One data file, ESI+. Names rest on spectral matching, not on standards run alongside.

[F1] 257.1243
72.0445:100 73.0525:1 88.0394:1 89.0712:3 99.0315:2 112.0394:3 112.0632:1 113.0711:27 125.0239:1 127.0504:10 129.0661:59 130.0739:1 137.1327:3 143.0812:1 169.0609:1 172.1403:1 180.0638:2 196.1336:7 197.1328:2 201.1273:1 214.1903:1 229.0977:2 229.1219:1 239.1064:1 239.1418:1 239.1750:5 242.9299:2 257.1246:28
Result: Ion formula C10H17N4O4+; adduct and structure open. Observed at 628 s.
Peaks: m/z 72.0445 C3H6NO+ (C7H11N3O3 lost); m/z 113.0711 C5H9N2O+ (C5H8N2O3 lost); m/z 127.0504 C5H7N2O2+ (C5H10N2O2 lost); m/z 129.0661 C5H9N2O2+ (C5H8N2O2 lost); m/z 257.1246 C10H17N4O4+ (precursor)

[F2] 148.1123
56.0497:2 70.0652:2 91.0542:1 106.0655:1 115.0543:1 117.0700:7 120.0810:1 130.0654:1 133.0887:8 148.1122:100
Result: Ion formula C10H14N+; adduct and structure open. Observed at 561 s.
Peaks: m/z 56.0497 C3H6N+ (C7H8 lost); m/z 70.0652 C4H8N+ (C6H6 lost); m/z 91.0542 C7H7+ (C3H7N lost); m/z 106.0655 C7H8N+ (C3H6 lost); m/z 117.0700 C9H9+ (CH5N lost); m/z 120.0810 C8H10N+ (C2H4 lost); m/z 148.1122 C10H14N+ (precursor)

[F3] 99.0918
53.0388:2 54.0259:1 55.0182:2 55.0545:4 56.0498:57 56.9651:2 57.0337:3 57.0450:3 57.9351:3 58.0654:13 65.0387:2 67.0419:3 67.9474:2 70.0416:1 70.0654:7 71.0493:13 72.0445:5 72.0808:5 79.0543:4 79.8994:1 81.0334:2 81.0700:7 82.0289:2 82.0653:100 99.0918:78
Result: Likely formula C5H10N2 ([M+H]+, ion C5H11N2+). Observed at 151 s.
Peaks: m/z 55.0545 C4H7+ (CH4N2 lost); m/z 56.0498 C3H6N+ (C2H5N lost); m/z 58.0654 C3H8N+ (C2H3N lost); m/z 70.0654 C4H8N+ (CH3N lost); m/z 72.0808 C4H10N+ (HCN lost); m/z 82.0653 C5H8N+ (NH3 lost); m/z 99.0918 C5H11N2+ (precursor)

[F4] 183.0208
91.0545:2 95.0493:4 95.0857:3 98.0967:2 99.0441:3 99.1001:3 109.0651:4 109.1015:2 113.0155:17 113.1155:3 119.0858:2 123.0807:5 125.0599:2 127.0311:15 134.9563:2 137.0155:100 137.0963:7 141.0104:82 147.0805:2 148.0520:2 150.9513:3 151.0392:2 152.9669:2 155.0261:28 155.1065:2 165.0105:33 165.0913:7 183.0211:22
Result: Likely formula C9H7ClO2 ([M+H]+, ion C9H8ClO2+). Observed at 689 s.
Peaks: m/z 113.0155 C6H6Cl+ (C3H2O2 lost); m/z 127.0311 C7H8Cl+ (C2O2 lost); m/z 137.0155 C8H6Cl+ (CH2O2 lost); m/z 141.0104 C7H6ClO+ (C2H2O lost); m/z 155.0261 C8H8ClO+ (CO lost); m/z 165.0105 C9H6ClO+ (H2O lost); m/z 183.0211 C9H8ClO2+ (precursor)

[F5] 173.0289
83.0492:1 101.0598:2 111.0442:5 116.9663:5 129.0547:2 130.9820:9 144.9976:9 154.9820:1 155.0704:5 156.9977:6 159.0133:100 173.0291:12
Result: Unassigned. Observed at 723 s.

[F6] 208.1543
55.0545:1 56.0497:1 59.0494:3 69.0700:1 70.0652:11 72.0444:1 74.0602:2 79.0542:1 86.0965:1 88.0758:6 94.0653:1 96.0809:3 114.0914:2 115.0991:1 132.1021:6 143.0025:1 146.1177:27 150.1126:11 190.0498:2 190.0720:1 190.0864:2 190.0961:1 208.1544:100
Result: Ion formula C9H22NO4+; adduct and structure open. Observed at 149 s.
Peaks: m/z 59.0494 C3H7O+ (C6H15NO3 lost); m/z 70.0652 C4H8N+ (C5H14O4 lost); m/z 74.0602 C3H8NO+ (C6H14O3 lost); m/z 88.0758 C4H10NO+ (C5H12O3 lost); m/z 96.0809 C6H10N+ (C3H12O4 lost); m/z 114.0914 C6H12NO+ (C3H10O3 lost); m/z 132.1021 C6H14NO2+ (C3H8O2 lost); m/z 146.1177 C7H16NO2+ (C2H6O2 lost); m/z 150.1126 C6H16NO3+ (C3H6O lost); m/z 208.1544 C9H22NO4+ (precursor)
Structure candidates for C9H22NO4 [M]+, most likely first: tris(2-hydroxyethyl)-(2-hydroxypropyl)azanium, CC(O)C[N+](CCO)(CCO)CCO 19%; other 81%

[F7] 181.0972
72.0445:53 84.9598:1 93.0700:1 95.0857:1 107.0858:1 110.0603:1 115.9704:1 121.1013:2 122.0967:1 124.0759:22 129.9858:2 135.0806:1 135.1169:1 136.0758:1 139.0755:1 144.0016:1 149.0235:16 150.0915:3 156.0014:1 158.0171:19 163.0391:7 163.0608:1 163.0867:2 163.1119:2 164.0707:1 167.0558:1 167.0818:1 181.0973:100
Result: Ion formula C9H13N2O2+; adduct and structure open. Observed at 147 s.
Peaks: m/z 72.0445 C3H6NO+ (C6H7NO lost); m/z 124.0759 C7H10NO+ (C2H3NO lost); m/z 163.0867 C9H11N2O+ (H2O lost); m/z 181.0973 C9H13N2O2+ (precursor)

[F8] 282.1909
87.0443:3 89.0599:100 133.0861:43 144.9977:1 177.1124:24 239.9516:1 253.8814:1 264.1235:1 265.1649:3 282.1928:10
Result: Ion formula C12H28NO6+; adduct and structure open. Observed at 685 s.
Peaks: m/z 89.0599 C4H9O2+ (C8H19NO4 lost); m/z 133.0861 C6H13O3+ (C6H15NO3 lost); m/z 177.1124 C8H17O4+ (C4H11NO2 lost); m/z 282.1928 C12H28NO6+ (precursor)

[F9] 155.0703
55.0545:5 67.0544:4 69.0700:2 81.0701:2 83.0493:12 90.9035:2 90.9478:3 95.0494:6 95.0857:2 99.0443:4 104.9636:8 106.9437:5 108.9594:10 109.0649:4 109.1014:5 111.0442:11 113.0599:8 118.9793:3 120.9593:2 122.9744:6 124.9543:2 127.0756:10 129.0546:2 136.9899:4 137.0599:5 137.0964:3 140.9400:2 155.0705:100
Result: Ion formula C8H11O3+; adduct and structure open. May be an in-source fragment. Observed at 757 s.
Peaks: m/z 55.0545 C4H7+ (C4H4O3 lost); m/z 67.0544 C5H7+ (C3H4O3 lost); m/z 69.0700 C5H9+ (C3H2O3 lost); m/z 81.0701 C6H9+ (C2H2O3 lost); m/z 83.0493 C5H7O+ (C3H4O2 lost); m/z 95.0494 C6H7O+ (C2H4O2 lost); m/z 99.0443 C5H7O2+ (C3H4O lost); m/z 109.0649 C7H9O+ (CH2O2 lost); m/z 111.0442 C6H7O2+ (C2H4O lost); m/z 113.0599 C6H9O2+ (C2H2O lost); m/z 127.0756 C7H11O2+ (CO lost); m/z 129.0546 C6H9O3+ (C2H2 lost); m/z 137.0599 C8H9O2+ (H2O lost); m/z 155.0705 C8H11O3+ (precursor)

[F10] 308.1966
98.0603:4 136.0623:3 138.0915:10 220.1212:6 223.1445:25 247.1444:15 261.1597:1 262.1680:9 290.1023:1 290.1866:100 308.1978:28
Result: Ion formula C16H26N3O3+; adduct and structure open. Observed at 627 s.
Peaks: m/z 138.0915 C8H12NO+ (C8H14N2O2 lost); m/z 223.1445 C12H19N2O2+ (C4H7NO lost); m/z 247.1444 C14H19N2O2+ (C2H7NO lost); m/z 290.1866 C16H24N3O2+ (H2O lost); m/z 308.1978 C16H26N3O3+ (precursor)

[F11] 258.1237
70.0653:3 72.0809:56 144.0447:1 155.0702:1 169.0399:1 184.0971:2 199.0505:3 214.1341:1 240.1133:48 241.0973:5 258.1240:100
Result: Likely formula C14H15N3O2 ([M+H]+, ion C14H16N3O2+). Observed at 659 s.
Peaks: m/z 70.0653 C4H8N+ (C10H8N2O2 lost); m/z 72.0809 C4H10N+ (C10H6N2O2 lost); m/z 199.0505 C11H7N2O2+ (C3H9N lost); m/z 240.1133 C14H14N3O+ (H2O lost); m/z 241.0973 C14H13N2O2+ (NH3 lost); m/z 258.1240 C14H16N3O2+ (precursor)

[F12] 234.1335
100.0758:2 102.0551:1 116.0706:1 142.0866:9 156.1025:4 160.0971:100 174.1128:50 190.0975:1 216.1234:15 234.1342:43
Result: Likely formula C10H19NO5 ([M+H]+, ion C10H20NO5+). Observed at 138 s.
Peaks: m/z 142.0866 C7H12NO2+ (C3H8O3 lost); m/z 160.0971 C7H14NO3+ (C3H6O2 lost); m/z 174.1128 C8H16NO3+ (C2H4O2 lost); m/z 216.1234 C10H18NO4+ (H2O lost); m/z 234.1342 C10H20NO5+ (precursor)

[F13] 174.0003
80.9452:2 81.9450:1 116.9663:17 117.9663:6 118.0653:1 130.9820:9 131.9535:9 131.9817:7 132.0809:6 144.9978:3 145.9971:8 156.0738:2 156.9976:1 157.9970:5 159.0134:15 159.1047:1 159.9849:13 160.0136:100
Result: No annotation. Observed at 254 s.

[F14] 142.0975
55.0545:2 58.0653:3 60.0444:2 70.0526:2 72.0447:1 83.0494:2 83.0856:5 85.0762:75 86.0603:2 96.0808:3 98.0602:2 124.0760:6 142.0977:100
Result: Ion formula C6H12N3O+; adduct and structure open. May be an in-source fragment. Observed at 410 s.
Peaks: m/z 58.0653 C3H8N+ (C3H4N2O lost); m/z 85.0762 C4H9N2+ (C2H3NO lost); m/z 142.0977 C6H12N3O+ (precursor)

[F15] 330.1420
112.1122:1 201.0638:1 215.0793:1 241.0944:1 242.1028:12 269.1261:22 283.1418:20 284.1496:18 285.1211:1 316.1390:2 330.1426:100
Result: Unknown. Observed at 593 s.

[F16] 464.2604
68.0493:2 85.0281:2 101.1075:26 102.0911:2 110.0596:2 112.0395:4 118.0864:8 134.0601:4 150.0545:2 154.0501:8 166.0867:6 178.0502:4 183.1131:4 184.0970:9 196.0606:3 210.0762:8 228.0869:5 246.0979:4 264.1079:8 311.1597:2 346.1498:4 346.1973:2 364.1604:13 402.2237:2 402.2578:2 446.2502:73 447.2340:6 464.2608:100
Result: Level 4: C20H37N3O9 | [M+H]+. Observed at 581 s.
Peaks: m/z 101.1075 C5H13N2+; m/z 112.0395 C5H6NO2+; m/z 118.0864 C5H12NO2+; m/z 134.0601 C8H8NO+; m/z 154.0501 C7H8NO3+; m/z 166.0867 C9H12NO2+; m/z 178.0502 C9H8NO3+; m/z 183.1131 C9H15N2O2+; m/z 184.0970 C9H14NO3+; m/z 196.0606 C9H10NO4+; m/z 210.0762 C10H12NO4+; m/z 228.0869 C10H14NO5+; m/z 246.0979 C10H16NO6+; m/z 264.1079 C10H18NO7+; m/z 346.1498 C15H24NO8+ (C5H14N2O lost); m/z 364.1604 C15H26NO9+ (C5H12N2 lost); m/z 446.2502 C20H36N3O8+ (H2O lost); m/z 447.2340 C20H35N2O9+ (NH3 lost); m/z 464.2608 C20H38N3O9+ (precursor)

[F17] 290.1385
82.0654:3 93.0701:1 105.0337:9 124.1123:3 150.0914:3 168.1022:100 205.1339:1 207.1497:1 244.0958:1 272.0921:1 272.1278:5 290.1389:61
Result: Level 2: Benzoylecgonine | C16H19NO4 | [M+H]+ | O=C(O)C1C(OC(=O)c2ccccc2)CC2CCC1N2C. Observed at 724 s.
Peaks: m/z 82.0654 C5H8N+; m/z 105.0337 C7H5O+ benzoyl; m/z 124.1123 C8H14N+ (C8H6O4 lost); m/z 150.0914 C9H12NO+ (C7H8O3 lost); m/z 168.1022 C9H14NO2+ (*C1CC2CCC(C1C(=O)O)N2C); m/z 272.1278 C16H18NO3+ (H2O lost); m/z 290.1389 C16H20NO4+ (precursor)

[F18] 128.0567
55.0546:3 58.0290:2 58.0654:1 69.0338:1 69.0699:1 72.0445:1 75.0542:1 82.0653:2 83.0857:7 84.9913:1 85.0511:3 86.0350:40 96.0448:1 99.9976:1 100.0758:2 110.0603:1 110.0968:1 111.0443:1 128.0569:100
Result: Likely formula C3H5N5O ([M+H]+, ion C3H6N5O+). Class: Triazines. Observed at 539 s.
Structure candidates for C3H5N5O [M+H]+, most likely first: Ammeline, Nc1nc(N)nc(O)n1 42%; other 58%

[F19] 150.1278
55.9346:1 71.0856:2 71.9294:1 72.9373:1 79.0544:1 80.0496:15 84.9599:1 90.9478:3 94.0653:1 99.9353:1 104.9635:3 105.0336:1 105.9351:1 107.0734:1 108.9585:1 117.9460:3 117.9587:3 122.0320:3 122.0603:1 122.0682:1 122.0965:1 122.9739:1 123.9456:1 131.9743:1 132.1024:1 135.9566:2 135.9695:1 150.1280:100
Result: Ion formula C10H16N+; adduct and structure open. Observed at 469 s.
Peaks: m/z 71.0856 C5H11+ (C5H5N lost); m/z 79.0544 C6H7+ (C4H9N lost); m/z 80.0496 C5H6N+ (C5H10 lost); m/z 94.0653 C6H8N+ (C4H8 lost); m/z 122.0965 C8H12N+ (C2H4 lost); m/z 150.1280 C10H16N+ (precursor)
Structure candidates for C10H16N [M]+, most likely first: 1-pentylpyridin-1-ium, CCCCC[n+]1ccccc1 16%; 1-(3-methylbutyl)pyridin-1-ium, CC(C)CC[n+]1ccccc1 11%; 1-(2-methylbutyl)pyridin-1-ium, CCC(C)C[n+]1ccccc1 4%; other 69%

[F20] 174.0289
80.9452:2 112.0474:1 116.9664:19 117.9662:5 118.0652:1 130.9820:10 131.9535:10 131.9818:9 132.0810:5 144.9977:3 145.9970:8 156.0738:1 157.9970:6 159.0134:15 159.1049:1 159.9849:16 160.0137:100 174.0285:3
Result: Unassigned. Observed at 229 s.

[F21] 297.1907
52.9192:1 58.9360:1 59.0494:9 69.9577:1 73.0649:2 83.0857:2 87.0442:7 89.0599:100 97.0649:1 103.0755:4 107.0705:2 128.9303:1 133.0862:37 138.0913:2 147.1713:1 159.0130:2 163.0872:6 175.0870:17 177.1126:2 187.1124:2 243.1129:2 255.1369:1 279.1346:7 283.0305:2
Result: Likely formula C13H28O7 ([M+H]+, ion C13H29O7+). Observed at 692 s.
Peaks: m/z 59.0494 C3H7O+; m/z 87.0442 C4H7O2+; m/z 89.0599 C4H9O2+; m/z 103.0755 C5H11O2+ (C8H18O5 lost); m/z 133.0862 C6H13O3+ (C7H16O4 lost)
Structure candidates for C13H28O7 [M+H]+, most likely first: hexaethylene glycol monomethyl ether, COCCOCCOCCOCCOCCOCCO 19%; CC(CO)OCCOCCOCCOCCOCCO (in silico) 11%; OCCCOCCOCCOCCOCCOCCO 10%; CC(O)COCCOCCOCCOCCOCCO 9%; other 51%

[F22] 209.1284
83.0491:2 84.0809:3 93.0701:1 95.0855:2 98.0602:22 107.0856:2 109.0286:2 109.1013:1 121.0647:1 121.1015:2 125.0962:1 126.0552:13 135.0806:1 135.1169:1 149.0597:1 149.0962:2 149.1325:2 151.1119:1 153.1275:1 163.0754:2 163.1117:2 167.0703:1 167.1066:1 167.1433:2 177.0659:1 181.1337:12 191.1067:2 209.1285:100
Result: Ion formula C11H17N2O2+; adduct and structure open. Observed at 643 s.
Peaks: m/z 83.0491 C5H7O+ (C6H10N2O lost); m/z 84.0809 C5H10N+ (C6H7NO2 lost); m/z 93.0701 C7H9+ (C4H8N2O2 lost); m/z 95.0855 C7H11+ (C4H6N2O2 lost); m/z 98.0602 C5H8NO+ (C6H9NO lost); m/z 107.0856 C8H11+ (C3H6N2O2 lost); m/z 109.0286 C6H5O2+ (C5H12N2 lost); m/z 109.1013 C8H13+ (C3H4N2O2 lost); m/z 121.0647 C8H9O+ (C3H8N2O lost); m/z 121.1015 C9H13+ (C2H4N2O2 lost); m/z 125.0962 C8H13O+ (C3H4N2O lost); m/z 126.0552 C6H8NO2+ (C5H9N lost); m/z 135.0806 C9H11O+ (C2H6N2O lost); m/z 135.1169 C10H15+ (CH2N2O2 lost); m/z 149.0597 C9H9O2+ (C2H8N2 lost); m/z 149.0962 C10H13O+ (CH4N2O lost); m/z 151.1119 C10H15O+ (CH2N2O lost); m/z 153.1275 C10H17O+ (CN2O lost); m/z 163.0754 C10H11O2+ (CH6N2 lost); m/z 167.1066 C10H15O2+ (CH2N2 lost); m/z 181.1337 C10H17N2O+ (CO lost); m/z 209.1285 C11H17N2O2+ (precursor)

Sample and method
Mass spectrometer: Q Exactive HF
Sample: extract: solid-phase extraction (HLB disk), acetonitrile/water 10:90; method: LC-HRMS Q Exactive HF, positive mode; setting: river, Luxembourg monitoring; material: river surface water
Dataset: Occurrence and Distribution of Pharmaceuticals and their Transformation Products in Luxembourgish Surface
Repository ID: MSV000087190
